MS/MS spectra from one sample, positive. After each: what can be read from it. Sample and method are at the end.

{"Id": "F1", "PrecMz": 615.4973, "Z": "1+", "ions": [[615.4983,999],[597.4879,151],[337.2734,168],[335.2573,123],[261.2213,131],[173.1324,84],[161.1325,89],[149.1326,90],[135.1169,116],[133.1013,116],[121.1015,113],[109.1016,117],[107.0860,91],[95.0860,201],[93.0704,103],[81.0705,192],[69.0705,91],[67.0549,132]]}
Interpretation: Assigned ions: 597.4879 C39H65O4+, 337.2734 C21H37O3+, 95.0860 C7H11+, 81.0705 C6H9+. Likely formula C39H66O5 ([M+H]+, ion C39H67O5+). Class: Glycerolipids. RT 16.1 min.

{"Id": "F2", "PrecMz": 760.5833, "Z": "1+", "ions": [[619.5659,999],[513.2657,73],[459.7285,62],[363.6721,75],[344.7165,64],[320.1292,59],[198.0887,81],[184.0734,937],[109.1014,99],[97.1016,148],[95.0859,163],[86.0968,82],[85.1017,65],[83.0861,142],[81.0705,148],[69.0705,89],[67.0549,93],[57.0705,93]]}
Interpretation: Fragments: 619.5659 C40H75O4+, 184.0734 C5H15NO4P+, 95.0859 C7H11+. Composition C42H83NO8P+; not identified further. Class: Glycerophospholipids. RT 15.4 min.

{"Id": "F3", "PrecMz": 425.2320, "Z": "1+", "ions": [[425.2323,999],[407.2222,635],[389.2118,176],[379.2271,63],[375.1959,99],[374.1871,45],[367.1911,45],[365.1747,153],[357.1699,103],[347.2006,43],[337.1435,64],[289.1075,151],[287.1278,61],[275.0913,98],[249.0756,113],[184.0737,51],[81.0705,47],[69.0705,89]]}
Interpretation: Fragments: 407.2222 C26H31O4+, 389.2118 C26H29O3+, 365.1747 C23H25O4+, 289.1075 C16H17O5+. Composition C26H33O5+; not identified further. RT 17.5 min.

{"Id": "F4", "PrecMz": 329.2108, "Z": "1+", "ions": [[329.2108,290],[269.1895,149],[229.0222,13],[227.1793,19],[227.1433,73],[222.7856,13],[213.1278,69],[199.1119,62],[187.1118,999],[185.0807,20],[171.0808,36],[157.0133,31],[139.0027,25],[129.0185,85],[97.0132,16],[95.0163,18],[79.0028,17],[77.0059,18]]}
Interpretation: Main product ions: 227.1433 C16H19O+, 213.1278 C15H17O+, 199.1119 C14H15O+, 187.1118 C13H15O+. Likely formula C21H28O3 ([M+H]+, ion C21H29O3+). Class: Prenol lipids. RT 15.5 min.
Candidates for C21H28O3 [M+H]+, with the chance of each: methyl 7-oxodehydroabietate, COC(=O)C1(C)CCCC2(C)c3ccc(C(C)C)cc3C(=O)CC12 0.49; COC(=O)C1(C)CCCC2(C)c3cc(O)c(C(C)C)cc3C=CC12 0.14; C=C(C)c1cc(O)cc2c1CCC1C(C)(C(=O)OC)CCCC21C 0.06; not listed 0.31

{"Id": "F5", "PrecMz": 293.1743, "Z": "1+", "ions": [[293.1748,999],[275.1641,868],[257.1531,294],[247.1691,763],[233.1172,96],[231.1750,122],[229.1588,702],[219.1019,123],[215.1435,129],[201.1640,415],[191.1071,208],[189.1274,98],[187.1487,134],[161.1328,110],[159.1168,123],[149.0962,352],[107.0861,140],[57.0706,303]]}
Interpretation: Main product ions: 275.1641 C17H23O3+, 247.1691 C16H23O2+, 229.1588 C16H21O+. Composition C17H25O4+; not identified further. RT 14.5 min.

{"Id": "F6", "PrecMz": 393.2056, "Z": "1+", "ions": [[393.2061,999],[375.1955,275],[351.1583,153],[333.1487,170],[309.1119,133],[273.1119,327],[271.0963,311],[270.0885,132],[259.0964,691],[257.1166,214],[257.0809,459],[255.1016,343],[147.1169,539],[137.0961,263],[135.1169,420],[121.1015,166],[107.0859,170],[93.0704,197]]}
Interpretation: Peaks explained: 259.0964 C15H15O4+, 147.1169 C11H15+. Composition C25H29O4+; not identified further. RT 17.3 min.

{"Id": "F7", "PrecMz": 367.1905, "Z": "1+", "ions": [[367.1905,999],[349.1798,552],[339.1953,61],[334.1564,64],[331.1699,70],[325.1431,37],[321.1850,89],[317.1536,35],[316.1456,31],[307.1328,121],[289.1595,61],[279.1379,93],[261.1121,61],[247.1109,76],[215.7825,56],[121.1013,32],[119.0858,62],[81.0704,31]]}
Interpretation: Peaks explained: 349.1798 C23H25O3+, 307.1328 C20H19O3+. Composition C23H27O4+; not identified further. RT 17.5 min.

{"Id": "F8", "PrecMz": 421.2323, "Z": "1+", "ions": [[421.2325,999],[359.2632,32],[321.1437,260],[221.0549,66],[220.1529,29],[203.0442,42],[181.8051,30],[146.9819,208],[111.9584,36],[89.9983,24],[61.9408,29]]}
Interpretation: Fragment formulas: 321.1437 C12H27NaO6P+, 221.0549 C6H15NaO5P+, 203.0442 C6H13NaO4P+, 146.9819 C2H5NaO4P+. Likely formula C18H39O7P ([M+Na]+, ion C18H39NaO7P+). Class: Organic phosphoric acids and derivatives. RT 14.6 min.
Candidates for C18H39O7P [M+Na]+, with the chance of each: Tri(butoxyethyl)phosphate, CCCCOCCOP(=O)(OCCOCCCC)OCCOCCCC 0.17; not listed 0.83

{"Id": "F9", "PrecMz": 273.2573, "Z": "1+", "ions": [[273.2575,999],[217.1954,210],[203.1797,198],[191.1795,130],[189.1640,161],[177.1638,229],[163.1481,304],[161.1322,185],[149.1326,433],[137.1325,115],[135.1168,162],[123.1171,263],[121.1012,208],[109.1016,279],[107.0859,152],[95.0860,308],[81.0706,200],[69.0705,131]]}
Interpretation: Fragment formulas: 163.1481 C12H19+, 149.1326 C11H17+, 95.0860 C7H11+. Composition C20H33+; not identified further. RT 17.2 min.

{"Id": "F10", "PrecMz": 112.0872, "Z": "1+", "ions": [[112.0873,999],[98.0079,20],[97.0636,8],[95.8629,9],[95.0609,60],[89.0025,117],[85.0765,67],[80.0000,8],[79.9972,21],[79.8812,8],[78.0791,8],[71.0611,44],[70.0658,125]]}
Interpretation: Fragments: 95.0609 C5H7N2+, 85.0765 C4H9N2+, 71.0611 C3H7N2+, 70.0658 C4H8N+. Composition C5H10N3+; not identified further. Class: Azoles. RT 17.3 min.

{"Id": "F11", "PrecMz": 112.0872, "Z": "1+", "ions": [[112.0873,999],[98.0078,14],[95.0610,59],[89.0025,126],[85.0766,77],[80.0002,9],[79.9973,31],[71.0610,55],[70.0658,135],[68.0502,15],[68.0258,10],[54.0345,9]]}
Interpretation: Fragments: 85.0766 C4H9N2+, 70.0658 C4H8N+. Composition C5H10N3+; not identified further. RT 17.6 min.

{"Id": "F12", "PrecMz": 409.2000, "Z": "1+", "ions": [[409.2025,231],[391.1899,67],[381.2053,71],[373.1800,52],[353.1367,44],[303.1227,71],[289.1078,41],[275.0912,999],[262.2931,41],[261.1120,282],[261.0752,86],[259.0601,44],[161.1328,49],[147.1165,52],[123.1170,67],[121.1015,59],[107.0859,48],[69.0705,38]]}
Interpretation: Fragments: 303.1227 C17H19O5+, 275.0912 C15H15O5+, 261.1120 C15H17O4+, 123.1170 C9H15+. Composition C25H29O5+; not identified further. RT 15.6 min.

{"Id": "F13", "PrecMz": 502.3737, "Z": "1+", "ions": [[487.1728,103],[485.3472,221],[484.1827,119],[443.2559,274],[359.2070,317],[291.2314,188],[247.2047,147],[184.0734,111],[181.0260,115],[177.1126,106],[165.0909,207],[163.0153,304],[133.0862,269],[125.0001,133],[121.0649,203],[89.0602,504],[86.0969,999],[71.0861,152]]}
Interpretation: Main product ions: 485.3472 C27H49O7+, 359.2070 C18H31O7+, 165.0909 C10H13O2+, 121.0649 C8H9O+. Composition C27H52NO7+; not identified further. RT 15.7 min.

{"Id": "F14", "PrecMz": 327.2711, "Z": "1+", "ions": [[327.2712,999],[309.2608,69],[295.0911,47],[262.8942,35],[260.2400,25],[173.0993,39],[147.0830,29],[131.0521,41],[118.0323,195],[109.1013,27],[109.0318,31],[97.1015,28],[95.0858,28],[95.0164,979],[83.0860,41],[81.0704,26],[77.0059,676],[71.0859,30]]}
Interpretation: Not annotated. RT 15.6 min.

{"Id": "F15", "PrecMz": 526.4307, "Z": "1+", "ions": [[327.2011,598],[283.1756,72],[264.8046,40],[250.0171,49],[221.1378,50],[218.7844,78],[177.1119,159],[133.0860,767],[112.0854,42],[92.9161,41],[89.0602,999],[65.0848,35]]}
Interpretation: Assigned ions: 327.2011 C14H31O8+, 283.1756 C12H27O7+. Likely formula C27H56O8 ([M+NH4]+, ion C27H60NO8+). Class: Organooxygen compounds. RT 16.5 min.
Candidates for C27H56O8 [M+NH4]+, with the chance of each: CCCCCCCCCCCCCOCCOCCOCCOCCOCCOCCOCCO 0.19; CCCCCCCCCCCC(C)OCCOCCOCCOCCOCCOCCOCCO (in silico) 0.10; not listed 0.71

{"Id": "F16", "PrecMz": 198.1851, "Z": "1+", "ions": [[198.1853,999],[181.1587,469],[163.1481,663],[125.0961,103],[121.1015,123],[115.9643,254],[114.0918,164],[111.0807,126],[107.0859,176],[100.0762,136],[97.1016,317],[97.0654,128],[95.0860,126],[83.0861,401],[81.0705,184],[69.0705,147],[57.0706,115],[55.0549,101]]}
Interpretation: Assigned ions: 181.1587 C12H21O+, 163.1481 C12H19+, 97.1016 C7H13+, 83.0861 C6H11+. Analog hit: 12-Hydroxy lauric acid | O=C(O)CCCCCCCCCCCO | [M+H-H2O]+ | delta -0.9840 | +HN -O. Ion formula C12H24NO+. Likely change: O replaced by NH (such as acid to amide). The scaffold is a hypothesis. RT 17.8 min.

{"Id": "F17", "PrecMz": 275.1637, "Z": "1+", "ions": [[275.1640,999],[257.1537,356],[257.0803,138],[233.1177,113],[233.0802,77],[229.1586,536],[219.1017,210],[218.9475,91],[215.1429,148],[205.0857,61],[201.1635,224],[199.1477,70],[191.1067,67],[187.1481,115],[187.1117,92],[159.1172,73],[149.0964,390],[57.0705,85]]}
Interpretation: Fragments: 257.1537 C17H21O2+, 229.1586 C16H21O+, 201.1635 C15H21+, 149.0964 C10H13O+. Composition C17H23O3+; not identified further. RT 14.5 min.

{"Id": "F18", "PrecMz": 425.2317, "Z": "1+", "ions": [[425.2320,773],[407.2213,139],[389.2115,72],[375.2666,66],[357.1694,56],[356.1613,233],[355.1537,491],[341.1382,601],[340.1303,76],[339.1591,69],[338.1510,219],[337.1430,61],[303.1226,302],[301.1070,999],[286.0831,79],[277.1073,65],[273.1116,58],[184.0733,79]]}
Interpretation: Fragment formulas: 407.2213 C26H31O4+, 389.2115 C26H29O3+, 355.1537 C21H23O5+, 341.1382 C20H21O5+, 303.1226 C17H19O5+, 301.1070 C17H17O5+. Composition C26H33O5+; not identified further. RT 15.0 min.
Candidates for C26H32O5 [M+H]+, with the chance of each: Neomarinone, CC(=CCC1(C)c2c(O)cc3c(c2OC1C)C(O)=C(C)C(=O)C3=O)C1(C)CCCC1C 0.08; COc1c(O)c(C=O)c2c(c1C(C)C)C(=O)C1(C)C(CC=C(C)C1CC=C(C)C)C2=O 0.06; not listed 0.86

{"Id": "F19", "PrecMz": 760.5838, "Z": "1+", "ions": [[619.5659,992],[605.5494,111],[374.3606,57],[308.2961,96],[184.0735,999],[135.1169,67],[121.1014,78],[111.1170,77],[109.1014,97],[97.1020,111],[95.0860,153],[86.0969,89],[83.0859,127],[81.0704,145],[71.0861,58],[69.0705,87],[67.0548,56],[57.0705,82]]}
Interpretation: Peaks explained: 619.5659 C40H75O4+, 184.0735 C5H15NO4P+, 95.0860 C7H11+. Composition C42H83NO8P+; not identified further. Class: Glycerophospholipids. RT 16.1 min.

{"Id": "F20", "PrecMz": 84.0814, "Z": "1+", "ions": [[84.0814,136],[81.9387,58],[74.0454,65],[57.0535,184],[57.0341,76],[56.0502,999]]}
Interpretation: Composition C5H10N+; not identified further. RT 14.7 min.
Candidates for C5H9N [M+H]+, with the chance of each: Pentanenitrile, CCCCC#N 0.18; 2-methyl-3-methylideneazetidine, C=C1CNC1C 0.04; not listed 0.78

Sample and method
Sample origin: Gossypium
Acquired on: Q Exactive
Preparation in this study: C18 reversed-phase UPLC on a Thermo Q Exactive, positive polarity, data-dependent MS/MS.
Run details: method: C18 reversed phase UPLC, positive mode, Q Exactive; material: cotton leaves
Dataset: Massive Cotton pos gutcontent faeces
